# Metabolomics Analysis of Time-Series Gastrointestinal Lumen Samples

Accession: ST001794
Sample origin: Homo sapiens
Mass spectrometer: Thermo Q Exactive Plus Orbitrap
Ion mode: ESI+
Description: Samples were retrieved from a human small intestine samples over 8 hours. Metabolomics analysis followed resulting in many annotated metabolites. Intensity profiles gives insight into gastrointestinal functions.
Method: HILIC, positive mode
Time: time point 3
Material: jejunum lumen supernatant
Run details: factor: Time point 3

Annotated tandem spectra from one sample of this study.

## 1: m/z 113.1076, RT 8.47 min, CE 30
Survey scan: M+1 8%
56.050/54 (C3H6N+)
58.066/110 (C3H8N+)
70.065/999 (C4H8N+)
72.081/60 (C4H10N+)
79.054/44
96.081/726 (C6H10N+)
113.108/520 (C6H13N2+ precursor)
Annotation: Ion formula C6H13N2+; adduct and structure open.

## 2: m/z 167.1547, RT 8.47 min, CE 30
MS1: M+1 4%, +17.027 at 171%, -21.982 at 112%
84.960/8
96.081/7 (C6H10N+)
111.021/7
122.097/25 (C8H12N+)
124.113/27 (C8H14N+)
125.108/174 (C7H13N2+)
139.123/29 (C8H15N2+)
149.097/7
152.131/12
167.155/999 (C10H19N2+ precursor)
Annotation: Ion formula C10H19N2+; adduct and structure open.

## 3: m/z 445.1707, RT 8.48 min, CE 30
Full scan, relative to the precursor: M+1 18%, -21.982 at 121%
70.065/35 (C4H8N+)
195.075/54 (C7H12N2NaO3+)
196.788/34
291.096/30 (C12H16N2NaO5+)
330.141/32
358.140/72 (C18H20N3O5+)
388.149/64 (C17H23N3NaO6+)
415.159/117 (C18H24N4NaO6+)
427.162/8
445.171/999 (C19H26N4NaO7+ precursor)
Annotation: Ion C19H26N4NaO7+, likely [M+Na]+ of C19H26N4O7; structure open. Class: Polypeptides.
Structure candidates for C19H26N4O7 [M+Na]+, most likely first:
  NC(CO)C(=O)NC(Cc1ccc(O)cc1)C(=O)N1CCCC1C(=O)NCC(=O)O (in silico) 0.18
  not listed 0.82

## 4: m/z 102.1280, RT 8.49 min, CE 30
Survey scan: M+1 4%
56.050/30
58.066/50 (C3H8N+)
60.081/106 (C3H10N+)
72.081/25 (C4H10N+)
74.060/8
74.097/159 (C4H12N+)
102.128/999 (C6H16N+ precursor)
Annotation: Ion formula C6H16N+; adduct and structure open. Class: Organonitrogen compounds.

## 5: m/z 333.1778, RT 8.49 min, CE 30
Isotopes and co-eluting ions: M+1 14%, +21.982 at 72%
72.081/860 (C4H10N+)
106.050/303 (C3H8NO3+)
129.066/362 (C5H9N2O2+)
157.098/999 (C7H13N2O2+)
170.043/141 (C5H6N4O3+•)
177.087/553 (C6H13N2O4+)
183.113/189 (C9H15N2O2+)
216.099/319 (C8H14N3O4+)
228.135/489 (C10H18N3O3+)
234.109/182 (C8H16N3O5+)
Annotation: Ion C13H25N4O6+, likely [M+H]+ of C13H24N4O6; structure open. Class: Polypeptides.
Structure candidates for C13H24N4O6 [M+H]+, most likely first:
  CC(NC(=O)CNC(=O)C(N)C(C)C)C(=O)NC(CO)C(=O)O (in silico) 0.22
  not listed 0.78

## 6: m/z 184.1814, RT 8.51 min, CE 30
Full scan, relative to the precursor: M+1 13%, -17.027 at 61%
70.065/31
72.081/597 (C4H10N+)
96.081/63 (C6H10N+)
98.097/29
113.108/999 (C6H13N2+)
139.123/70 (C8H15N2+)
141.139/28
184.182/76 (C10H22N3+ precursor)
Annotation: Ion formula C10H22N3+; adduct and structure open.

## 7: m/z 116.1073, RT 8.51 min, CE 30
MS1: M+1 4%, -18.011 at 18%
72.081/999 (C4H10N+)
74.097/67 (C4H12N+)
98.096/73 (C6H12N+)
116.107/60 (C6H14NO+ precursor)
Annotation: Ion formula C6H14NO+; adduct and structure open.

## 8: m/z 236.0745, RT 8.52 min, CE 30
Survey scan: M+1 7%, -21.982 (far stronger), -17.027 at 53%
95.049/57 (C6H7O+)
99.125/68
141.001/256 (C6H5O2S+)
219.048/999 (C12H11O2S+)
Annotation: Best structure, with high confidence: Diphenylsulfone, O=S(=O)(c1ccccc1)c1ccccc1 (C12H10O2S, [M+NH4]+). Class: Benzene and substituted derivatives.
Structure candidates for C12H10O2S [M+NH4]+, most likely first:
  Diphenylsulfone, O=S(=O)(c1ccccc1)c1ccccc1 0.95
  not listed 0.05

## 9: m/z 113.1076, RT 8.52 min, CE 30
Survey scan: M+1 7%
56.050/60 (C3H6N+)
58.066/109 (C3H8N+)
70.065/999 (C4H8N+)
72.081/47 (C4H10N+)
79.054/44
81.058/36
96.081/740 (C6H10N+)
113.108/499 (C6H13N2+ precursor)
Annotation: Ion formula C6H13N2+; adduct and structure open.

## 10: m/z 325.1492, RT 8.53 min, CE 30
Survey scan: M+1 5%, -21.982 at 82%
85.029/113 (C4H5O2+)
97.028/50 (C5H5O2+)
123.053/84 (C4H8N2NaO+)
127.039/99 (C6H7O3+)
145.050/56
155.043/51 (C4H8N2NaO3+)
209.053/18
222.122/70 (C9H17N3NaO2+)
226.080/480 (C7H13N3NaO4+)
325.149/999 (C12H22N4NaO5+ precursor)
Annotation: Ion C12H22N4NaO5+, likely [M+Na]+ of C12H22N4O5; structure open.

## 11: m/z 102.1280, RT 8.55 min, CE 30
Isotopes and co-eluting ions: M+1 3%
56.050/10
58.065/74 (C3H8N+)
60.081/107 (C3H10N+)
72.081/28 (C4H10N+)
74.060/9
74.097/153 (C4H12N+)
102.128/999 (C6H16N+ precursor)
Annotation: Ion formula C6H16N+; adduct and structure open. Class: Organonitrogen compounds.

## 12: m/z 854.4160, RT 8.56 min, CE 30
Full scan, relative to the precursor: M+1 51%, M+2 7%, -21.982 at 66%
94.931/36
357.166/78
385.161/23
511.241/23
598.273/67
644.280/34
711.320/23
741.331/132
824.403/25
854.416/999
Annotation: Unknown.
